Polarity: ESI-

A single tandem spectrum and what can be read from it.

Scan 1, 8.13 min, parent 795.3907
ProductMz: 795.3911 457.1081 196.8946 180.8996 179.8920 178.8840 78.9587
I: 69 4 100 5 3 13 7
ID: Unassigned.
